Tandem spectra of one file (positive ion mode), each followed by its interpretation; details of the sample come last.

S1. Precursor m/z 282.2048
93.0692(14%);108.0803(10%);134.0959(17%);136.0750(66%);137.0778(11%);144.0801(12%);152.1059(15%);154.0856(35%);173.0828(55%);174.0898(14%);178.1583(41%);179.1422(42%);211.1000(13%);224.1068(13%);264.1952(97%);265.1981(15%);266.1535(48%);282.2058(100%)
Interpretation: C16H28NO3+; most likely C16H27NO3 as [M+H]+. No structure assigned. Estimated probability 0.77. It comes off at 6.3 min.
Annotated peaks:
- m/z 93.0692 C7H9+
- m/z 108.0803 C7H10N+
- m/z 134.0959 C9H12N+
- m/z 136.0750 C8H10NO+
- m/z 144.0801 C10H10N+
- m/z 152.1059 C9H14NO+
- m/z 154.0856 C8H12NO2+
- m/z 178.1583 C12H20N+
- m/z 179.1422 C12H19O+
- m/z 264.1952 C16H26NO2+ (loss of H2O)
- m/z 282.2058 C16H28NO3+ precursor

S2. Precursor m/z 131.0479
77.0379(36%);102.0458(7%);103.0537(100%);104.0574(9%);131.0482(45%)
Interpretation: Composition C9H7O+; not identified further. Estimated probability 1.00. It comes off at 6.3 min.
Structure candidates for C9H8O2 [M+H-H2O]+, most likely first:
- 30% Cinnamic acid, O=C(O)C=Cc1ccccc1
- 70% other
Annotated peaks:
- m/z 77.0379 C6H5+ (loss of C3H2O)
- m/z 103.0537 C8H7+ (loss of CO)
- m/z 131.0482 C9H7O+ precursor

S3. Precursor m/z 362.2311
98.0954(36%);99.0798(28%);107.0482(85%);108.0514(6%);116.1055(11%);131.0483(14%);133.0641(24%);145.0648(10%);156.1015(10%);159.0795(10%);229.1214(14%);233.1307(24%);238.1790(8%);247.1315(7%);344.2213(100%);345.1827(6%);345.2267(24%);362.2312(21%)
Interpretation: C21H32NO4+; most likely C21H31NO4 as [M+H]+. No structure assigned. Estimated probability 0.70. It comes off at 6.3 min.
Annotated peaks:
- m/z 98.0954 C6H12N+
- m/z 99.0798 C6H11O+
- m/z 107.0482 C7H7O+
- m/z 116.1055 C6H14NO+
- m/z 131.0483 C9H7O+
- m/z 133.0641 C9H9O+
- m/z 145.0648 C10H9O+
- m/z 156.1015 C8H14NO2+
- m/z 159.0795 C11H11O+
- m/z 229.1214 C15H17O2+
- m/z 233.1307 C18H17+
- m/z 238.1790 C14H24NO2+
- m/z 247.1315 C15H19O3+
- m/z 344.2213 C21H30NO3+ (loss of H2O)
- m/z 362.2312 C21H32NO4+ precursor

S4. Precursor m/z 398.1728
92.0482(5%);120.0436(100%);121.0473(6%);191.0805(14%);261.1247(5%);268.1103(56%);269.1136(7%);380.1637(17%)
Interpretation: C18H28N3O5S+; most likely C18H27N3O5S as [M+H]+. No structure assigned. Estimated probability 1.00. It comes off at 6.4 min.
Structure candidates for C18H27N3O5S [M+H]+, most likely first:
- 13% CC(C)(CO)C(O)C(=O)NCCC(=O)NCCSC(=O)c1ccccc1N (in silico)
- 3% CC(C)(CO)C(O)C(=O)NCCC(=O)NCCSC(=O)c1ccc(N)cc1 (in silico)
- 84% other
Annotated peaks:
- m/z 92.0482 C6H6N+
- m/z 120.0436 C7H6NO+
- m/z 191.0805 C10H11N2O2+
- m/z 261.1247 C11H21N2O3S+
- m/z 268.1103 C12H18N3O2S+
- m/z 380.1637 C18H26N3O4S+ (loss of H2O)

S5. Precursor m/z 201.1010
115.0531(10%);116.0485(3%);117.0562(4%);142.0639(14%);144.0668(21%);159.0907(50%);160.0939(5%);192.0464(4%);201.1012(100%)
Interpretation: C12H13N2O+; most likely C12H12N2O as [M+H]+. No structure assigned. Estimated probability 0.93. It comes off at 6.8 min.
Structure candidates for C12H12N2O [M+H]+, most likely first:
- 27% N-(6-methylquinolin-8-yl)acetamide, CC(=O)Nc1cc(C)cc2cccnc12
- 73% other
Annotated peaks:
- m/z 115.0531 C9H7+ (loss of C3H6N2O)
- m/z 116.0485 C8H6N+ (loss of C4H7NO)
- m/z 142.0639 C10H8N+ (loss of C2H5NO)
- m/z 144.0668 C9H8N2+•
- m/z 159.0907 C10H11N2+ (loss of C2H2O)
- m/z 201.1012 C12H13N2O+ precursor

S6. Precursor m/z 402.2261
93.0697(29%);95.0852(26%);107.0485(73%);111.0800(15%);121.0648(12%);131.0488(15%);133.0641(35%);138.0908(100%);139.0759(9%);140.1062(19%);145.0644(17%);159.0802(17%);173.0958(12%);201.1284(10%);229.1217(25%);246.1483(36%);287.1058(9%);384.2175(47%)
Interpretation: Composition C23H32NO5+; not identified further. Estimated probability 0.99. It comes off at 6.8 min.
Annotated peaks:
- m/z 93.0697 C7H9+
- m/z 95.0852 C7H11+
- m/z 107.0485 C7H7O+
- m/z 111.0800 C7H11O+
- m/z 121.0648 C8H9O+
- m/z 131.0488 C9H7O+
- m/z 133.0641 C9H9O+
- m/z 138.0908 C8H12NO+
- m/z 140.1062 C8H14NO+
- m/z 145.0644 C10H9O+
- m/z 159.0802 C11H11O+
- m/z 173.0958 C12H13O+
- m/z 229.1217 C15H17O2+
- m/z 246.1483 C15H20NO2+
- m/z 384.2175 C23H30NO4+ (loss of H2O)

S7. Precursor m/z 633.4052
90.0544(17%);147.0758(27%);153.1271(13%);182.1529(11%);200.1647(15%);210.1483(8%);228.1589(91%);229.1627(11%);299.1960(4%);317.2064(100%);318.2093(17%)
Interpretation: Composition C30H57N4O10+; not identified further. Class: Carboxylic acids and derivatives. Estimated probability 0.92. It comes off at 7.3 min.
Annotated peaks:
- m/z 90.0544 C3H8NO2+
- m/z 147.0758 C5H11N2O3+
- m/z 153.1271 C10H17O+
- m/z 182.1529 C11H20NO+
- m/z 200.1647 C11H22NO2+
- m/z 210.1483 C12H20NO2+
- m/z 228.1589 C12H22NO3+
- m/z 299.1960 C15H27N2O4+
- m/z 317.2064 C15H29N2O5+

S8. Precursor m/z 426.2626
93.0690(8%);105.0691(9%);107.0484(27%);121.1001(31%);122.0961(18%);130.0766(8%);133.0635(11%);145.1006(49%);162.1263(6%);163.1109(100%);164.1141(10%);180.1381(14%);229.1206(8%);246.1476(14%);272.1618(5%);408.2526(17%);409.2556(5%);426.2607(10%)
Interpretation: Ion formula probably C26H36NO4+. Estimated probability 0.76. It comes off at 8.1 min.
Annotated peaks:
- m/z 93.0690 C7H9+
- m/z 105.0691 C8H9+
- m/z 107.0484 C7H7O+
- m/z 121.1001 C9H13+
- m/z 122.0961 C8H12N+
- m/z 133.0635 C9H9O+
- m/z 145.1006 C11H13+
- m/z 162.1263 C11H16N+
- m/z 163.1109 C11H15O+
- m/z 180.1381 C11H18NO+
- m/z 229.1206 C15H17O2+
- m/z 246.1476 C15H20NO2+
- m/z 272.1618 C17H22NO2+
- m/z 408.2526 C26H34NO3+ (loss of H2O)
- m/z 426.2607 C26H36NO4+ precursor

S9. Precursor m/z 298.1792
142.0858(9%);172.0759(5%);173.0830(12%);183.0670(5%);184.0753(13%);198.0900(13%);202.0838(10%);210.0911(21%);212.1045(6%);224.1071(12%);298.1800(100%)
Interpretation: The ion is best explained as C19H24NO2+. It comes off at 8.2 min.
Annotated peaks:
- m/z 142.0858 C7H12NO2+
- m/z 172.0759 C11H10NO+
- m/z 173.0830 C11H11NO+•
- m/z 183.0670 C12H9NO+•
- m/z 184.0753 C12H10NO+
- m/z 198.0900 C13H12NO+
- m/z 202.0838 C12H12NO2+ (loss of C7H12)
- m/z 210.0911 C14H12NO+ (loss of C5H12O)
- m/z 212.1045 C14H14NO+ (loss of C5H10O)
- m/z 224.1071 C15H14NO+ (loss of C4H10O)
- m/z 298.1800 C19H24NO2+ precursor

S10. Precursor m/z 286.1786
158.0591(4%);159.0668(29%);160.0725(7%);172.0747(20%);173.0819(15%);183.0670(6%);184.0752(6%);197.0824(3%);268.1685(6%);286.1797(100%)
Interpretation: C18H24NO2+; most likely C18H23NO2 as [M+H]+. No structure assigned. Class: Quinolines and derivatives. Estimated probability 1.00. It comes off at 8.3 min.
Structure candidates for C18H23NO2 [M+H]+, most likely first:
- 15% CCCCCCC(=O)CCc1cc(=O)c2ccccc2[nH]1 (in silico)
- 6% 3-methyl-2-octanoyl-1H-quinolin-4-one, CCCCCCCC(=O)c1[nH]c2ccccc2c(=O)c1C
- 3% CC(=O)CCCCCCCc1cc(=O)c2ccccc2[nH]1
- 76% other
Annotated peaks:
- m/z 158.0591 C10H8NO+
- m/z 159.0668 C10H9NO+•
- m/z 172.0747 C11H10NO+
- m/z 173.0819 C11H11NO+•
- m/z 183.0670 C12H9NO+•
- m/z 184.0752 C12H10NO+
- m/z 197.0824 C13H11NO+•
- m/z 268.1685 C18H22NO+ (loss of H2O)
- m/z 286.1797 C18H24NO2+ precursor

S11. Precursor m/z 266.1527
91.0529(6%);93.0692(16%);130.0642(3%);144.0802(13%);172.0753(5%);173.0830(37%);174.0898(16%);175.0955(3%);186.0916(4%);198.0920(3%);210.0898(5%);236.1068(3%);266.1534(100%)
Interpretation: C18H20NO+; most likely C18H19NO as [M+H]+. No structure assigned. Class: Quinolines and derivatives. Estimated probability 0.87. It comes off at 8.5 min.
Annotated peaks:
- m/z 91.0529 C7H7+
- m/z 93.0692 C7H9+
- m/z 130.0642 C9H8N+
- m/z 144.0802 C10H10N+
- m/z 172.0753 C11H10NO+ (loss of C7H10)
- m/z 173.0830 C11H11NO+•
- m/z 174.0898 C11H12NO+ (loss of C7H8)
- m/z 186.0916 C12H12NO+ (loss of C6H8)
- m/z 210.0898 C14H12NO+ (loss of C4H8)
- m/z 236.1068 C16H14NO+ (loss of C2H6)
- m/z 266.1534 C18H20NO+ precursor

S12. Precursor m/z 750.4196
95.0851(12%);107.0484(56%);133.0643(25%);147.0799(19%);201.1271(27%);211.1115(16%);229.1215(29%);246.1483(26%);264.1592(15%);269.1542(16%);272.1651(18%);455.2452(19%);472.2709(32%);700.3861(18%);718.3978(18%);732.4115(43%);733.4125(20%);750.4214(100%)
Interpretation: Formula C47H54F3N3O2 ([M+H]+), rings plus double bonds: 21. No structure assigned. It comes off at 8.9 min.
Annotated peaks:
- m/z 95.0851 C7H11+
- m/z 229.1215 C15H17O2+
- m/z 246.1483 C15H20NO2+
- m/z 264.1592 C18H20N2+•
- m/z 269.1542 C18H20FN+•
- m/z 272.1651 C17H21FN2+•
- m/z 700.3861 C46H49F3N3+ (loss of CH6O2)
- m/z 718.3978 C46H51F3N3O+ (loss of CH4O)
- m/z 732.4115 C47H53F3N3O+ (loss of H2O)
- m/z 750.4214 C47H55F3N3O2+ precursor

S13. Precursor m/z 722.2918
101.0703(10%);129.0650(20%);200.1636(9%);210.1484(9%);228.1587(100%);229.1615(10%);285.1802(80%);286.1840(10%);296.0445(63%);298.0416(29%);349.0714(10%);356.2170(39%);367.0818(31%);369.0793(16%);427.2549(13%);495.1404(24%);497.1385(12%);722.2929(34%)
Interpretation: Best formula C26H43N9O15 as [M+H]+; not identified further. It comes off at 8.9 min.
Annotated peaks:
- m/z 101.0703 C4H9N2O+
- m/z 129.0650 C5H9N2O2+
- m/z 200.1636 C11H22NO2+
- m/z 210.1484 C12H20NO2+
- m/z 228.1587 C12H22NO3+
- m/z 722.2929 C26H44N9O15+ precursor

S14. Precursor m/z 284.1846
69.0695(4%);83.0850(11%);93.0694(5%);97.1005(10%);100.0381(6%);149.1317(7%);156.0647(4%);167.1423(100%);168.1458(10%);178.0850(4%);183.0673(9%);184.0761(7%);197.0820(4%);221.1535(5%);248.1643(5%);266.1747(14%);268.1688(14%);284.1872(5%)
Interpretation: Composition C15H26NO4+; not identified further. Estimated probability 1.00. It comes off at 9.0 min.
Annotated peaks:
- m/z 69.0695 C5H9+
- m/z 83.0850 C6H11+
- m/z 93.0694 C7H9+
- m/z 97.1005 C7H13+
- m/z 100.0381 C4H6NO2+
- m/z 149.1317 C11H17+
- m/z 156.0647 C7H10NO3+
- m/z 167.1423 C11H19O+
- m/z 221.1535 C14H21O2+ (loss of CH5NO2)
- m/z 248.1643 C15H22NO2+ (loss of 2 H2O)
- m/z 266.1747 C15H24NO3+ (loss of H2O)
- m/z 284.1872 C15H26NO4+ precursor

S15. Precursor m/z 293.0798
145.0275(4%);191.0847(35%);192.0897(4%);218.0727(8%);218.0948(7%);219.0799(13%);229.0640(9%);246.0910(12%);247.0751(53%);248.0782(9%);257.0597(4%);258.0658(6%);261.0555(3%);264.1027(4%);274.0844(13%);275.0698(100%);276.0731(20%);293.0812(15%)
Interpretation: C18H13O4+; most likely C18H12O4 as [M+H]+. No structure assigned. Estimated probability 0.98. It comes off at 9.1 min.
Structure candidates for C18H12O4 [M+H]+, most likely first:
- 24% Polyporic acid, O=C1C(O)=C(c2ccccc2)C(=O)C(O)=C1c1ccccc1
- 6% triphenylene-1,2,3,4-tetrol, Oc1c(O)c(O)c2c3ccccc3c3ccccc3c2c1O
- 4% O=C1OC(O)c2cccc3ccc(-c4ccc(O)cc4)c1c23
- 66% other
Annotated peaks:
- m/z 145.0275 C9H5O2+
- m/z 191.0847 C15H11+
- m/z 219.0799 C16H11O+ (loss of C2H2O3)
- m/z 229.0640 C17H9O+ (loss of CH2O2 + H2O)
- m/z 247.0751 C17H11O2+ (loss of CH2O2)
- m/z 275.0698 C18H11O3+ (loss of H2O)
- m/z 293.0812 C18H13O4+ precursor

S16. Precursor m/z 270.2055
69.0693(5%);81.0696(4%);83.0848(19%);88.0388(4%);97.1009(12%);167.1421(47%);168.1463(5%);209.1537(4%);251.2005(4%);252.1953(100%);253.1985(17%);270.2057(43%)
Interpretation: Composition C15H28NO3+; not identified further. Estimated probability 0.98. It comes off at 9.2 min.
Annotated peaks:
- m/z 69.0693 C5H9+
- m/z 83.0848 C6H11+
- m/z 97.1009 C7H13+
- m/z 167.1421 C11H19O+
- m/z 252.1953 C15H26NO2+ (loss of H2O)
- m/z 270.2057 C15H28NO3+ precursor

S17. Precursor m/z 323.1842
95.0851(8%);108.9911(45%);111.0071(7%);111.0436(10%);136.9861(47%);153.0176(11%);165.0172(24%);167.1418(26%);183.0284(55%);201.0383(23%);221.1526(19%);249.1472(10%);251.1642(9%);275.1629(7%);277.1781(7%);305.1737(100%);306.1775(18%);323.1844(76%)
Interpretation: Composition C18H27O5+; not identified further. Estimated probability 0.99. It comes off at 9.2 min.
Annotated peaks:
- m/z 95.0851 C7H11+
- m/z 111.0071 C5H3O3+
- m/z 111.0436 C6H7O2+
- m/z 153.0176 C7H5O4+
- m/z 165.0172 C8H5O4+
- m/z 167.1418 C11H19O+
- m/z 183.0284 C8H7O5+
- m/z 221.1526 C14H21O2+
- m/z 249.1472 C15H21O3+ (loss of C3H6O2)
- m/z 251.1642 C15H23O3+ (loss of C3H4O2)
- m/z 275.1629 C17H23O3+ (loss of CH4O2)
- m/z 277.1781 C17H25O3+ (loss of CH2O2)
- m/z 305.1737 C18H25O4+ (loss of H2O)
- m/z 323.1844 C18H27O5+ precursor

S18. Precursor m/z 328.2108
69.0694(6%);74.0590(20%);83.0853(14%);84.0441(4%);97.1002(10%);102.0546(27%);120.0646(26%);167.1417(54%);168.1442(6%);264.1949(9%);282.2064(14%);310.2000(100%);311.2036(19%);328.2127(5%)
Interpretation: Composition C17H30NO5+; not identified further. Class: Carboxylic acids and derivatives. Estimated probability 0.95. It comes off at 9.4 min.
Annotated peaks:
- m/z 69.0694 C5H9+
- m/z 74.0590 C3H8NO+
- m/z 83.0853 C6H11+
- m/z 84.0441 C4H6NO+
- m/z 97.1002 C7H13+
- m/z 102.0546 C4H8NO2+
- m/z 120.0646 C4H10NO3+
- m/z 167.1417 C11H19O+
- m/z 264.1949 C16H26NO2+ (loss of CH2O2 + H2O)
- m/z 282.2064 C16H28NO3+ (loss of CH2O2)
- m/z 310.2000 C17H28NO4+ (loss of H2O)
- m/z 328.2127 C17H30NO5+ precursor

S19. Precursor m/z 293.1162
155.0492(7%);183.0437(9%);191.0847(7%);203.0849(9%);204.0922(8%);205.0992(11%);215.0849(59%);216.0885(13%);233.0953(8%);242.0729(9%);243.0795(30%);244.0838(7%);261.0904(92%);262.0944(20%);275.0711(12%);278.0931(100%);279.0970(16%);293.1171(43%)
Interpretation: C19H17O3+; most likely C19H16O3 as [M+H]+. No structure assigned. Class: Benzene and substituted derivatives. Estimated probability 1.00. It comes off at 9.6 min.
Annotated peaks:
- m/z 155.0492 C11H7O+
- m/z 183.0437 C12H7O2+
- m/z 191.0847 C15H11+
- m/z 203.0849 C16H11+ (loss of C3H6O3)
- m/z 205.0992 C16H13+ (loss of C3H4O3)
- m/z 215.0849 C17H11+ (loss of C2H6O3)
- m/z 233.0953 C17H13O+ (loss of C2H4O2)
- m/z 243.0795 C18H11O+ (loss of CH6O2)
- m/z 261.0904 C18H13O2+ (loss of CH4O)
- m/z 278.0931 C18H14O3+•
- m/z 293.1171 C19H17O3+ precursor

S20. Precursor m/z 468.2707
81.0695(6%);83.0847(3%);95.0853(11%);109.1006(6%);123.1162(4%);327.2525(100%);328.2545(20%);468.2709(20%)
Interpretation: Composition C21H43NO8P+; not identified further. Class: Glycerophospholipids. Estimated probability 1.00. It comes off at 9.8 min.
Annotated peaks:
- m/z 81.0695 C6H9+
- m/z 95.0853 C7H11+
- m/z 109.1006 C8H13+
- m/z 327.2525 C19H35O4+
- m/z 468.2709 C21H43NO8P+ precursor

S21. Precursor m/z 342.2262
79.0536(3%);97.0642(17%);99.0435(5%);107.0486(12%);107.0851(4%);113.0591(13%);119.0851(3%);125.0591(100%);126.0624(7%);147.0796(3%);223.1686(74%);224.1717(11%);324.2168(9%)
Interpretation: Composition C18H32NO5+; not identified further. Estimated probability 0.95. It comes off at 9.8 min.
Annotated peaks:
- m/z 97.0642 C6H9O+
- m/z 99.0435 C5H7O2+
- m/z 107.0486 C7H7O+
- m/z 113.0591 C6H9O2+
- m/z 125.0591 C7H9O2+
- m/z 223.1686 C14H23O2+
- m/z 324.2168 C18H30NO4+ (loss of H2O)

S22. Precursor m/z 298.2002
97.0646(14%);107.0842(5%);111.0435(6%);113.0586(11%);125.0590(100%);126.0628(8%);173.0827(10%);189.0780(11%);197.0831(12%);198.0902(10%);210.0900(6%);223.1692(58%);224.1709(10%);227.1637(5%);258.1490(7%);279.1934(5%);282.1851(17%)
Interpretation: Composition C16H28NO4+; not identified further. Estimated probability 0.97. It comes off at 10.0 min.
Annotated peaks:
- m/z 97.0646 C6H9O+
- m/z 107.0842 C8H11+
- m/z 111.0435 C6H7O2+
- m/z 113.0586 C6H9O2+
- m/z 125.0590 C7H9O2+
- m/z 223.1692 C14H23O2+ (loss of C2H5NO2)
- m/z 227.1637 C13H23O3+ (loss of C3H5NO)

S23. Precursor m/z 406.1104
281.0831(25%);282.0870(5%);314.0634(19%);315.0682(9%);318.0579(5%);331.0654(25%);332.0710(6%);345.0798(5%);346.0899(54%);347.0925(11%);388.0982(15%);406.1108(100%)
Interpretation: Ion C19H19F2N3O3P+; neutral C19H18F2N3O3P, RDBE 12; structure open. It comes off at 10.1 min.
Annotated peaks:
- m/z 345.0798 C17H15FN2O3P+ (loss of C2H4FN)
- m/z 406.1108 C19H19F2N3O3P+ precursor

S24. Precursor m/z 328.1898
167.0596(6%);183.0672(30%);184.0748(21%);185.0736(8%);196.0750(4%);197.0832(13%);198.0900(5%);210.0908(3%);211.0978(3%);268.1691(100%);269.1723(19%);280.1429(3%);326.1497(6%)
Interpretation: Composition C20H26NO3+; not identified further. Class: Quinolines and derivatives. Estimated probability 0.99. It comes off at 10.4 min.
Annotated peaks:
- m/z 183.0672 C12H9NO+•
- m/z 184.0748 C12H10NO+
- m/z 197.0832 C13H11NO+•
- m/z 198.0900 C13H12NO+
- m/z 268.1691 C18H22NO+ (loss of C2H4O2)

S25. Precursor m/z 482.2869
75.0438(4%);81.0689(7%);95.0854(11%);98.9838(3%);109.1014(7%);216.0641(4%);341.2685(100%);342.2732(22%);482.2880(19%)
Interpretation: Composition C22H45NO8P+; not identified further. Class: Glycerophospholipids. Estimated probability 1.00. It comes off at 10.4 min.
Annotated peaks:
- m/z 75.0438 C3H7O2+
- m/z 81.0689 C6H9+
- m/z 95.0854 C7H11+
- m/z 109.1014 C8H13+
- m/z 216.0641 C12H10NO3+
- m/z 341.2685 C20H37O4+
- m/z 482.2880 C22H45NO8P+ precursor

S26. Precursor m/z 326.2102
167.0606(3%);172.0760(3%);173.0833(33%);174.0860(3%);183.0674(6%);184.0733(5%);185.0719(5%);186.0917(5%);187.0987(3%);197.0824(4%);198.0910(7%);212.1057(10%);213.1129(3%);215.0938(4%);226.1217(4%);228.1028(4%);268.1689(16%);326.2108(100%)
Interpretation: Composition C21H28NO2+; not identified further. Class: Quinolines and derivatives. Estimated probability 0.96. It comes off at 10.5 min.
Annotated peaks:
- m/z 173.0833 C11H11NO+•
- m/z 183.0674 C12H9NO+•
- m/z 184.0733 C12H10NO+
- m/z 186.0917 C12H12NO+
- m/z 197.0824 C13H11NO+•
- m/z 198.0910 C13H12NO+
- m/z 212.1057 C14H14NO+
- m/z 215.0938 C13H13NO2+•
- m/z 226.1217 C15H16NO+
- m/z 268.1689 C18H22NO+ (loss of C3H6O)
- m/z 326.2108 C21H28NO2+ precursor

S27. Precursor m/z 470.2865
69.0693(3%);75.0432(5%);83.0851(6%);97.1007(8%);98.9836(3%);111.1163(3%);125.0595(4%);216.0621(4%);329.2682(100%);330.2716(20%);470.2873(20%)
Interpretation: Composition C21H45NO8P+; not identified further. Class: Glycerophospholipids. Estimated probability 0.96. It comes off at 10.5 min.
Annotated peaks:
- m/z 75.0432 C3H7O2+
- m/z 83.0851 C6H11+
- m/z 97.1007 C7H13+
- m/z 125.0595 C7H9O2+
- m/z 329.2682 C19H37O4+
- m/z 470.2873 C21H45NO8P+ precursor

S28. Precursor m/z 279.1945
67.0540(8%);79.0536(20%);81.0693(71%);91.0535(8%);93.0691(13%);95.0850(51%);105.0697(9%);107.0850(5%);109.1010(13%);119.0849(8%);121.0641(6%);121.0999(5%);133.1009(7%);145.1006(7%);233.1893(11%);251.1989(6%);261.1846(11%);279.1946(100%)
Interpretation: Composition C17H27O3+; not identified further. Estimated probability 0.99. It comes off at 10.8 min.
Annotated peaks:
- m/z 67.0540 C5H7+
- m/z 79.0536 C6H7+
- m/z 81.0693 C6H9+
- m/z 91.0535 C7H7+
- m/z 93.0691 C7H9+
- m/z 95.0850 C7H11+
- m/z 105.0697 C8H9+
- m/z 107.0850 C8H11+
- m/z 109.1010 C8H13+
- m/z 119.0849 C9H11+
- m/z 121.0641 C8H9O+
- m/z 121.0999 C9H13+
- m/z 133.1009 C10H13+
- m/z 145.1006 C11H13+
- m/z 233.1893 C16H25O+ (loss of CH2O2)
- m/z 251.1989 C16H27O2+ (loss of CO)
- m/z 261.1846 C17H25O2+ (loss of H2O)
- m/z 279.1946 C17H27O3+ precursor

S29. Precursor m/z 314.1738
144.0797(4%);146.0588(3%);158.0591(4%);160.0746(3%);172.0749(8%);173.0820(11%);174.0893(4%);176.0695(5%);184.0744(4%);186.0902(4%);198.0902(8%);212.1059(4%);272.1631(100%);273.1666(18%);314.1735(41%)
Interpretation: Composition C19H24NO3+; not identified further. Class: Quinolines and derivatives. Estimated probability 1.00. It comes off at 10.8 min.
Annotated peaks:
- m/z 158.0591 C10H8NO+
- m/z 172.0749 C11H10NO+
- m/z 173.0820 C11H11NO+•
- m/z 174.0893 C11H12NO+
- m/z 176.0695 C10H10NO2+
- m/z 184.0744 C12H10NO+
- m/z 198.0902 C13H12NO+
- m/z 272.1631 C17H22NO2+ (loss of C2H2O)
- m/z 314.1735 C19H24NO3+ precursor

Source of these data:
Species: Burkholderia
Instrument: impact
Preparation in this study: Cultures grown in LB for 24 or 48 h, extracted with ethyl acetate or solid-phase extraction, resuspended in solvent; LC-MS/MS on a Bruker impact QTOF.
Strain: Burkholderia thailandensis E264
Medium: LB
Extract: ethyl acetate
Time: 48 h
Study: Burkholderia trimethoprim LB
